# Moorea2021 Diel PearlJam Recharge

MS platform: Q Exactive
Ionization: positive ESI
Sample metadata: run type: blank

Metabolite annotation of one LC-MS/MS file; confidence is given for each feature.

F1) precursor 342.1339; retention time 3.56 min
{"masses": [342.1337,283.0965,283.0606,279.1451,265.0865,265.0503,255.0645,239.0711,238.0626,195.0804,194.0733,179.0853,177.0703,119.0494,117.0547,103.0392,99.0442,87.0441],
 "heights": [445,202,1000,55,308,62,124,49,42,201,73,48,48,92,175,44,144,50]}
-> Tentative composition C19H20NO5+. (p = 0.83).
Assigned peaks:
  87.0441 C4H7O2+
  99.0442 C5H7O2+
  103.0392 C4H7O3+
  117.0547 C5H9O3+
  119.0494 C8H7O+
  177.0703 C14H9+
  179.0853 C14H11+
  195.0804 C14H11O+
  239.0711 C15H11O3+
  255.0645 C15H11O4+ loss of C4H9NO
  265.0503 C16H9O4+ loss of C3H11NO
  265.0865 C17H13O3+ loss of C2H7NO2
  283.0606 C16H11O5+ loss of C3H9N
  283.0965 C17H15O4+ loss of C2H5NO
  342.1337 C19H20NO5+ precursor

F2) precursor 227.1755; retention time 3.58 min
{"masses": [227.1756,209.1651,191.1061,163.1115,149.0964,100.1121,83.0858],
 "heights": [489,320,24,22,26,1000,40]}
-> The ion is C12H23N2O2+. (p = 1.00).
Assigned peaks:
  83.0858 C6H11+
  100.1121 C6H14N+
  209.1651 C12H21N2O+ loss of H2O
  227.1756 C12H23N2O2+ precursor

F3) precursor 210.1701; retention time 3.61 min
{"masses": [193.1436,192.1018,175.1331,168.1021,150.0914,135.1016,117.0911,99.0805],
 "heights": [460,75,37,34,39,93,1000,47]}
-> Likely formula C9H20O4 ([M+NH4]+, ion C9H24NO4+). Class: Organooxygen compounds. (p = 0.99).
Candidates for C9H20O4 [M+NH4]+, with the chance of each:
  1-[2-(2-hydroxypropoxy)propoxy]propan-2-ol, CC(O)COCC(C)OCC(C)O (12%)
  3-[3-(3-hydroxypropoxy)propoxy]propan-1-ol, OCCCOCCCOCCCO (8%)
  other (80%)
Assigned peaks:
  99.0805 C6H11O+
  117.0911 C6H13O2+ loss of C3H11NO2
  135.1016 C6H15O3+ loss of C3H9NO
  193.1436 C9H21O4+ loss of NH3

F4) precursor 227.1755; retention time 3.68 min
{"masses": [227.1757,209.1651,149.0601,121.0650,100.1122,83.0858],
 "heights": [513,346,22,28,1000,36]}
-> The ion is C12H23N2O2+. (p = 1.00).
Assigned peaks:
  100.1122 C6H14N+
  209.1651 C12H21N2O+ loss of H2O
  227.1757 C12H23N2O2+ precursor

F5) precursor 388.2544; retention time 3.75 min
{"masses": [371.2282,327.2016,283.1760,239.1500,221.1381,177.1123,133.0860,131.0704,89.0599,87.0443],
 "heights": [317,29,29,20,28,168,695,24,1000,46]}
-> Best structure, with high confidence: Octaethylene glycol, OCCOCCOCCOCCOCCOCCOCCOCCO (C16H34O9, [M+NH4]+). (p = 0.91).
Candidates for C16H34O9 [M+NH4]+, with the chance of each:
  Octaethylene glycol, OCCOCCOCCOCCOCCOCCOCCOCCO (91%)
  other (9%)
Assigned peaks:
  87.0443 C4H7O2+
  89.0599 C4H9O2+
  133.0860 C6H13O3+
  177.1123 C8H17O4+
  371.2282 C16H35O9+ loss of NH3

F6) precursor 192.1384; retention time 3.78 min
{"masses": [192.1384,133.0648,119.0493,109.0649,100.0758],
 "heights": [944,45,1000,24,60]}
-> Level 2: DEET | C12H17NO | [M+H]+ | CCN(CC)C(=O)c1cccc(C)c1.
Assigned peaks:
  100.0758 C5H10NO+ loss of C7H8
  109.0649 C7H9O+ loss of C5H9N
  119.0493 C8H7O+ loss of C4H11N
  133.0648 C9H9O+ loss of C3H9N
  192.1384 C12H18NO+ precursor

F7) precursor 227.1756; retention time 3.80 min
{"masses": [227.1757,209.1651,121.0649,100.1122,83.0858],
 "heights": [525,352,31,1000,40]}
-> The ion is C12H23N2O2+. (p = 1.00).
Assigned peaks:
  100.1122 C6H14N+
  209.1651 C12H21N2O+ loss of H2O
  227.1757 C12H23N2O2+ precursor

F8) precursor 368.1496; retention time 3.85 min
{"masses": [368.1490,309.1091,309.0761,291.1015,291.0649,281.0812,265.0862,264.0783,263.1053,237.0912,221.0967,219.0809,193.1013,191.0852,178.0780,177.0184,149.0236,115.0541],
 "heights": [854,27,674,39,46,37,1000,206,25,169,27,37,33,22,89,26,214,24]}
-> The ion is C21H22NO5+. (p = 0.94).
Assigned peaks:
  149.0236 C8H5O3+
  237.0912 C16H13O2+
  264.0783 C17H12O3+•
  265.0862 C17H13O3+
  291.0649 C18H11O4+ loss of C3H11NO
  309.0761 C18H13O5+ loss of C3H9N
  368.1490 C21H22NO5+ precursor

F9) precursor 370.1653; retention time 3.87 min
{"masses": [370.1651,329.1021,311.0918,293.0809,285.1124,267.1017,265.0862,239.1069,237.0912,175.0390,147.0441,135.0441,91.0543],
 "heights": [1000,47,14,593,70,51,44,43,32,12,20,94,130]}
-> The ion is C21H24NO5+. (p = 0.99).
Assigned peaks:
  91.0543 C7H7+
  135.0441 C8H7O2+
  237.0912 C16H13O2+
  239.1069 C16H15O2+
  265.0862 C17H13O3+
  267.1017 C17H15O3+
  285.1124 C17H17O4+ loss of C4H7NO
  293.0809 C18H13O4+ loss of C3H11NO
  370.1651 C21H24NO5+ precursor

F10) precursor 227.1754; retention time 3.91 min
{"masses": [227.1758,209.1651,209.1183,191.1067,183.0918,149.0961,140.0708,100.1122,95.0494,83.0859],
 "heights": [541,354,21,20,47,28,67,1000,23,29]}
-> The ion is C12H23N2O2+. (p = 1.00).
Assigned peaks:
  100.1122 C6H14N+
  140.0708 C7H10NO2+ loss of C5H13N
  209.1651 C12H21N2O+ loss of H2O
  227.1758 C12H23N2O2+ precursor

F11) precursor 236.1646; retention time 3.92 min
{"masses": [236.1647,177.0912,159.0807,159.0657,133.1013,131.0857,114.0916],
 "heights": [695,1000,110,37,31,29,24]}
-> The ion is C14H22NO2+. (p = 0.96).
Assigned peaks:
  159.0807 C11H11O+ loss of C3H11NO
  177.0912 C11H13O2+ loss of C3H9N
  236.1647 C14H22NO2+ precursor

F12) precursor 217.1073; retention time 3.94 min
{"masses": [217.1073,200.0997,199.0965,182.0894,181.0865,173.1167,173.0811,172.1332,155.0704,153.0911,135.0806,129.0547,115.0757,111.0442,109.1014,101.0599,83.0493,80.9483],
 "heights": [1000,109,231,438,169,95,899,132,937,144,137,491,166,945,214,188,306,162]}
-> The ion is C10H17O5+. (p = 0.95).
Assigned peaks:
  83.0493 C5H7O+
  101.0599 C5H9O2+
  109.1014 C8H13+
  111.0442 C6H7O2+
  115.0757 C6H11O2+
  129.0547 C6H9O3+ loss of C4H8O2
  135.0806 C9H11O+ loss of CH6O4
  153.0911 C9H13O2+ loss of CH2O2 + H2O
  155.0704 C8H11O3+ loss of C2H6O2
  173.0811 C8H13O4+ loss of C2H4O
  173.1167 C9H17O3+ loss of CO2
  181.0865 C10H13O3+ loss of 2 H2O
  199.0965 C10H15O4+ loss of H2O
  217.1073 C10H17O5+ precursor

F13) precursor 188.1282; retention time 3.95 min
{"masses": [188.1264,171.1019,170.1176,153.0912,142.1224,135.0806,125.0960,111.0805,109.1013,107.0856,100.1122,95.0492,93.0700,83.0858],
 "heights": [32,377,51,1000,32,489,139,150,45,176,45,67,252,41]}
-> The ion is C9H18NO3+. (p = 1.00).
Assigned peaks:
  83.0858 C6H11+
  93.0700 C7H9+ loss of C2H9NO3
  95.0492 C6H7O+ loss of C3H11NO2
  107.0856 C8H11+ loss of CH7NO3
  109.1013 C8H13+ loss of CH5NO3
  111.0805 C7H11O+ loss of C2H7NO2
  125.0960 C8H13O+ loss of CH5NO2
  135.0806 C9H11O+ loss of 2 H2O + NH3
  153.0912 C9H13O2+ loss of H2O + NH3
  170.1176 C9H16NO2+ loss of H2O
  171.1019 C9H15O3+ loss of NH3
  188.1264 C9H18NO3+ precursor

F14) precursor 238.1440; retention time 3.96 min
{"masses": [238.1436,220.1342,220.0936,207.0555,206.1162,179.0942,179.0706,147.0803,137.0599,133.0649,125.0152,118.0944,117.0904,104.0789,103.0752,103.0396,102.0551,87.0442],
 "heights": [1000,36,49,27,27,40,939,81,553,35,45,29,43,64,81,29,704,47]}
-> The ion is C13H20NO3+. (p = 0.96).
Candidates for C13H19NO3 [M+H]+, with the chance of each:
  3-(4-methoxyphenyl)-2-(propylamino)propanoic acid, CCCNC(Cc1ccc(OC)cc1)C(=O)O (31%)
  3-(4-methoxyphenyl)-2-(propan-2-ylamino)propanoic acid, COc1ccc(CC(NC(C)C)C(=O)O)cc1 (6%)
  other (63%)
Assigned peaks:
  87.0442 C4H7O2+
  102.0551 C4H8NO2+
  103.0752 C5H11O2+
  117.0904 C6H13O2+
  137.0599 C8H9O2+
  147.0803 C10H11O+ loss of C3H9NO2
  179.0706 C10H11O3+ loss of C3H9N
  238.1436 C13H20NO3+ precursor

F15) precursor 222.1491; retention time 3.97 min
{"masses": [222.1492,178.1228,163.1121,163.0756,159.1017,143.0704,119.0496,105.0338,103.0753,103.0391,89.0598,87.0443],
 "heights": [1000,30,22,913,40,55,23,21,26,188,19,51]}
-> The ion is C13H20NO2+. (p = 0.99).
Assigned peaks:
  87.0443 C4H7O2+
  163.0756 C10H11O2+ loss of C3H9N
  222.1492 C13H20NO2+ precursor

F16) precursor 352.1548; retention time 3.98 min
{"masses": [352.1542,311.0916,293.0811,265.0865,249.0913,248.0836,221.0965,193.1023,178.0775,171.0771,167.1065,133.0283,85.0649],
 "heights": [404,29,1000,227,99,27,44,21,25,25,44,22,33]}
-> The ion is C21H22NO4+. (p = 1.00).
Assigned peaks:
  167.1065 C10H15O2+
  221.0965 C16H13O+
  249.0913 C17H13O2+
  265.0865 C17H13O3+ loss of C4H9NO
  293.0811 C18H13O4+ loss of C3H9N
  352.1542 C21H22NO4+ precursor

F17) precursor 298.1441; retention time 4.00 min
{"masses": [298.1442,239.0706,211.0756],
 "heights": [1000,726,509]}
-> The ion is C18H20NO3+. (p = 0.99).
Assigned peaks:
  211.0756 C14H11O2+ loss of C4H9NO
  239.0706 C15H11O3+ loss of C3H9N
  298.1442 C18H20NO3+ precursor

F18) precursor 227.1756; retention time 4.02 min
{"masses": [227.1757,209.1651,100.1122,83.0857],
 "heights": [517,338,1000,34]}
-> The ion is C12H23N2O2+. (p = 1.00).
Assigned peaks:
  100.1122 C6H14N+
  209.1651 C12H21N2O+ loss of H2O
  227.1757 C12H23N2O2+ precursor

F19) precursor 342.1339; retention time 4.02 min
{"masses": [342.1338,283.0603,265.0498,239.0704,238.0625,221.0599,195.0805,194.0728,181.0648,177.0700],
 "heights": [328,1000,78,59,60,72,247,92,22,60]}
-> The ion is C19H20NO5+. (p = 0.93).
Assigned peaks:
  177.0700 C14H9+
  195.0805 C14H11O+
  221.0599 C15H9O2+
  239.0704 C15H11O3+
  265.0498 C16H9O4+ loss of C3H11NO
  283.0603 C16H11O5+ loss of C3H9N
  342.1338 C19H20NO5+ precursor

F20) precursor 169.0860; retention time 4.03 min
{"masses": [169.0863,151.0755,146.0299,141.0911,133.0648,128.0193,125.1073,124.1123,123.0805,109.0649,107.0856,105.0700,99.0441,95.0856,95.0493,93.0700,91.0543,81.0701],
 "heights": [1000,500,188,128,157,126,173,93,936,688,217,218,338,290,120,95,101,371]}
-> The ion is C9H13O3+. (p = 1.00).
Assigned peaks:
  81.0701 C6H9+ loss of C3H4O3
  91.0543 C7H7+ loss of C2H6O3
  93.0700 C7H9+ loss of C2H4O3
  95.0493 C6H7O+ loss of C3H6O2
  95.0856 C7H11+ loss of C2H2O3
  99.0441 C5H7O2+ loss of C4H6O
  105.0700 C8H9+ loss of CH2O2 + H2O
  107.0856 C8H11+ loss of CH2O3
  109.0649 C7H9O+ loss of C2H4O2
  123.0805 C8H11O+ loss of CH2O2
  133.0648 C9H9O+ loss of 2 H2O
  141.0911 C8H13O2+ loss of CO
  151.0755 C9H11O2+ loss of H2O
  169.0863 C9H13O3+ precursor

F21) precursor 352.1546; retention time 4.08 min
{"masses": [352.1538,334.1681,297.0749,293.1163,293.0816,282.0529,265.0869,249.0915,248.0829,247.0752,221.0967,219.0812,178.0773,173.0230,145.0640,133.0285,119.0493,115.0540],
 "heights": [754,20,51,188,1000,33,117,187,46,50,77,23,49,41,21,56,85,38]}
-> The ion is C21H22NO4+. (p = 1.00).
Assigned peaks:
  119.0493 C8H7O+
  133.0285 C8H5O2+
  221.0967 C16H13O+
  247.0752 C17H11O2+
  249.0915 C17H13O2+
  265.0869 C17H13O3+ loss of C4H9NO
  293.0816 C18H13O4+ loss of C3H9N
  352.1538 C21H22NO4+ precursor

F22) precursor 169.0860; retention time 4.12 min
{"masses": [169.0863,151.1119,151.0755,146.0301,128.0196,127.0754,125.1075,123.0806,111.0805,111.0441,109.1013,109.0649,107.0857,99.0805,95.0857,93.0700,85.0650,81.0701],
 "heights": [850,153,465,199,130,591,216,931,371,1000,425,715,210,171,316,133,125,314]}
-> The ion is C9H13O3+. (p = 1.00).
Assigned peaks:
  81.0701 C6H9+ loss of C3H4O3
  85.0650 C5H9O+ loss of C4H4O2
  93.0700 C7H9+ loss of C2H4O3
  95.0857 C7H11+ loss of C2H2O3
  99.0805 C6H11O+ loss of C3H2O2
  107.0857 C8H11+ loss of CH2O3
  109.0649 C7H9O+ loss of C2H4O2
  111.0441 C6H7O2+ loss of C3H6O
  111.0805 C7H11O+ loss of C2H2O2
  123.0806 C8H11O+ loss of CH2O2
  127.0754 C7H11O2+ loss of C2H2O
  151.0755 C9H11O2+ loss of H2O
  169.0863 C9H13O3+ precursor

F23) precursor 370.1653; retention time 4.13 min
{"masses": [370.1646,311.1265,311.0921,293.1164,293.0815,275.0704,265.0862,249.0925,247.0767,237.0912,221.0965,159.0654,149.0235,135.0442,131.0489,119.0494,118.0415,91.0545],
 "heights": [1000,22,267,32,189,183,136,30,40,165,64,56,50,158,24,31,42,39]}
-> The ion is C21H24NO5+. (p = 0.95).
Assigned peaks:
  91.0545 C7H7+
  118.0415 C8H6O+•
  119.0494 C8H7O+
  131.0489 C9H7O+
  135.0442 C8H7O2+
  149.0235 C8H5O3+
  159.0654 C7H11O4+
  221.0965 C16H13O+
  237.0912 C16H13O2+
  265.0862 C17H13O3+
  275.0704 C18H11O3+ loss of C3H13NO2
  293.0815 C18H13O4+ loss of C3H11NO
  311.0921 C18H15O5+ loss of C3H9N
  370.1646 C21H24NO5+ precursor

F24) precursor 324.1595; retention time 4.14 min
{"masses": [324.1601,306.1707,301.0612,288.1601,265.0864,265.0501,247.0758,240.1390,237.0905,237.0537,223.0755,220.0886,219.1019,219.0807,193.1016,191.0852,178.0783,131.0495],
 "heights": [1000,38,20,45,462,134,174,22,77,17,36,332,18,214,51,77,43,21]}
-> The ion is C20H22NO3+. (p = 0.99).
Assigned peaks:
  131.0495 C9H7O+
  191.0852 C15H11+
  193.1016 C15H13+
  219.0807 C16H11O+
  220.0886 C16H12O+•
  223.0755 C15H11O2+
  237.0905 C16H13O2+ loss of C4H9NO
  240.1390 C16H18NO+ loss of C4H4O2
  247.0758 C17H11O2+ loss of C3H11NO
  265.0864 C17H13O3+ loss of C3H9N
  324.1601 C20H22NO3+ precursor

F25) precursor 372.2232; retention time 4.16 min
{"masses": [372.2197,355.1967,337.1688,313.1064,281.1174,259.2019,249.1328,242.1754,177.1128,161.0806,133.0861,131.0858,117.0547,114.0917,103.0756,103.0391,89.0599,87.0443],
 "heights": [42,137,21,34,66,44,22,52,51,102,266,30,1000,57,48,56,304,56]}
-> The ion is C15H34NO9+. Class: Carboxylic acids and derivatives. (p = 1.00).
Assigned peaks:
  87.0443 C4H7O2+
  89.0599 C4H9O2+
  103.0391 C4H7O3+
  103.0756 C5H11O2+
  117.0547 C5H9O3+
  133.0861 C6H13O3+
  161.0806 C7H13O4+
  177.1128 C8H17O4+
  242.1754 C13H24NO3+
  355.1967 C15H31O9+ loss of NH3
  372.2197 C15H34NO9+ precursor

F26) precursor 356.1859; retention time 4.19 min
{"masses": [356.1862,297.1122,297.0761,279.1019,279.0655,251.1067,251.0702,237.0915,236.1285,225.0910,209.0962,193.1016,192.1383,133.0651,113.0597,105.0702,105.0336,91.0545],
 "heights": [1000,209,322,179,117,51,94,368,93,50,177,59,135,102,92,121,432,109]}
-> The ion is C21H26NO4+. (p = 0.99).
Assigned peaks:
  91.0545 C7H7+
  105.0336 C7H5O+
  105.0702 C8H9+
  113.0597 C6H9O2+
  133.0651 C9H9O+
  192.1383 C12H18NO+
  193.1016 C15H13+
  209.0962 C15H13O+
  225.0910 C15H13O2+
  236.1285 C13H18NO3+
  237.0915 C16H13O2+
  251.1067 C17H15O2+
  279.1019 C18H15O3+ loss of C3H11NO
  297.1122 C18H17O4+ loss of C3H9N
  356.1862 C21H26NO4+ precursor

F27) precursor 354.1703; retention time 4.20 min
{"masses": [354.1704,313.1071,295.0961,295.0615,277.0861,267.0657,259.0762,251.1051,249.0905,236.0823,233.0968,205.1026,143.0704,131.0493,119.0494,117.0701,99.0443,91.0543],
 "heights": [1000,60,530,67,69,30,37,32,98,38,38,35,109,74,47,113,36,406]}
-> The ion is C21H24NO4+. (p = 0.98).
Assigned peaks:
  91.0543 C7H7+
  99.0443 C5H7O2+
  117.0701 C9H9+
  119.0494 C8H7O+
  131.0493 C9H7O+
  143.0704 C7H11O3+
  233.0968 C17H13O+
  249.0905 C17H13O2+
  259.0762 C18H11O2+ loss of C3H13NO2
  267.0657 C16H11O4+ loss of C5H13N
  277.0861 C18H13O3+ loss of C3H11NO
  295.0961 C18H15O4+ loss of C3H9N
  354.1704 C21H24NO4+ precursor

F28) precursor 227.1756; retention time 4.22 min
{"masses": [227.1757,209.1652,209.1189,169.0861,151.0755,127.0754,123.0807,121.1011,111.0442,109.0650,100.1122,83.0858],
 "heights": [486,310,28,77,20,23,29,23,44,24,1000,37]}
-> The ion is C12H23N2O2+. (p = 1.00).
Assigned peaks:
  100.1122 C6H14N+
  111.0442 C6H7O2+
  209.1652 C12H21N2O+ loss of H2O
  227.1757 C12H23N2O2+ precursor

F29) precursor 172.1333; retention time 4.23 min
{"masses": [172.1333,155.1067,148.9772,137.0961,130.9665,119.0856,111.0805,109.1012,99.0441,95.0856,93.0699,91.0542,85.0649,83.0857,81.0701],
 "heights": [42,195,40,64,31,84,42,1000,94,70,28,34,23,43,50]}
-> The ion is C9H18NO2+. (p = 1.00).
Assigned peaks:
  81.0701 C6H9+ loss of C3H9NO2
  83.0857 C6H11+ loss of C3H7NO2
  95.0856 C7H11+ loss of C2H7NO2
  99.0441 C5H7O2+ loss of C4H11N
  109.1012 C8H13+ loss of CH5NO2
  111.0805 C7H11O+ loss of C2H7NO
  119.0856 C9H11+ loss of 2 H2O + NH3
  137.0961 C9H13O+ loss of H2O + NH3
  155.1067 C9H15O2+ loss of NH3
  172.1333 C9H18NO2+ precursor
